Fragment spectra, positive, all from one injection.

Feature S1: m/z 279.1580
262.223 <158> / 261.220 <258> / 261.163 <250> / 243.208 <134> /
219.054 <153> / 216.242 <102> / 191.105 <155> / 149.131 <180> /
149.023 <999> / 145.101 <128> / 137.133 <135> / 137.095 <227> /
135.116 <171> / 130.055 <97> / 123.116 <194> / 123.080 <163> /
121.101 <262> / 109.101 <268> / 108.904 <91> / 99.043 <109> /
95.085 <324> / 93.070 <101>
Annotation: Likely formula C16H22O4 ([M+H]+, ion C16H23O4+). Likely class: Benzene and substituted derivatives. (p = 0.93). Elutes at 4954 s.
Structure candidates for C16H22O4 [M+H]+, most likely first: Dibutyl phthalate, CCCCOC(=O)c1ccccc1C(=O)OCCCC, p=0.30; Diisobutyl phthalate, CC(C)COC(=O)c1ccccc1C(=O)OCC(C)C, p=0.05; something else, p=0.65
Fragment ions: 149.131 C11H17+ loss of C5H6O4; 149.023 C8H5O3+ loss of C8H18O; 145.101 C11H13+ loss of C5H10O4; 137.133 C10H17+ loss of C6H6O4; 137.095 C9H13O+ loss of C7H10O3; 135.116 C10H15+ loss of C6H8O4; 123.116 C9H15+ loss of C7H8O4; 123.080 C8H11O+ loss of C8H12O3; 121.101 C9H13+ loss of C7H10O4; 109.101 C8H13+ loss of C8H10O4; 99.043 C5H7O2+ loss of C11H16O2; 95.085 C7H11+ loss of C9H12O4; 93.070 C7H9+ loss of C9H14O4

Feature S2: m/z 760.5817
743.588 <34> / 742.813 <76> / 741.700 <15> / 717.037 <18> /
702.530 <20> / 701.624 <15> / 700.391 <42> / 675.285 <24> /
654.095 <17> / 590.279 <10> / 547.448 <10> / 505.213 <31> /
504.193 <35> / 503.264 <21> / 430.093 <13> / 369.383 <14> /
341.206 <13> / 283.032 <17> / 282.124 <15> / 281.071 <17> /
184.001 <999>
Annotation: The ion is C42H83NO8P+. Likely class: Glycerophospholipids. (p = 0.98). Elutes at 5112 s.
Fragment ions: 184.001 C3H7NO6P+

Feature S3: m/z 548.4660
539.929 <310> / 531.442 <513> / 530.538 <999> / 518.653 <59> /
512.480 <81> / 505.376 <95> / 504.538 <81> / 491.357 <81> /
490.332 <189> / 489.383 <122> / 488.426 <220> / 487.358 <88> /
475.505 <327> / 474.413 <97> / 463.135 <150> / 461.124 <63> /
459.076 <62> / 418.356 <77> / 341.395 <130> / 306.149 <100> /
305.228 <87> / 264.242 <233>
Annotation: No confident match or formula. Elutes at 5156 s.

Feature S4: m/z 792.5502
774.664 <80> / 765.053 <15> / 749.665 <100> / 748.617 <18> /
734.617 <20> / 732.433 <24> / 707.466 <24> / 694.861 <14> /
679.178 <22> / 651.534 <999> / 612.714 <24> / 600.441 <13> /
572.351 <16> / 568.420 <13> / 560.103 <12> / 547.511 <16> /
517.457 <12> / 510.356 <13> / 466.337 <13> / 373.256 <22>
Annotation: Level 3: PE 40:6 | C45H78NO8P | [M+H]+. Only the total of carbons and double bonds is known. Elutes at 5220 s.
Fragment ions: 651.534 C43H71O4+ loss of C2H8NO4P

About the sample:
Organism or sample type: Mus musculus
Acquired on: LTQ Orbitrap Velos
Preparation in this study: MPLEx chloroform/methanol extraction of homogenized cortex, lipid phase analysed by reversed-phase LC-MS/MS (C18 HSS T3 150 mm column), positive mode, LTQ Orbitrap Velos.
Material: brain cortex
Method: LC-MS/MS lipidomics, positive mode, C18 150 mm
Extract: MPLEx chloroform/methanol, lipid phase
Treatment: West Nile virus E218A mutant
Strain: C57BL/6J
Time: 1 days
Study: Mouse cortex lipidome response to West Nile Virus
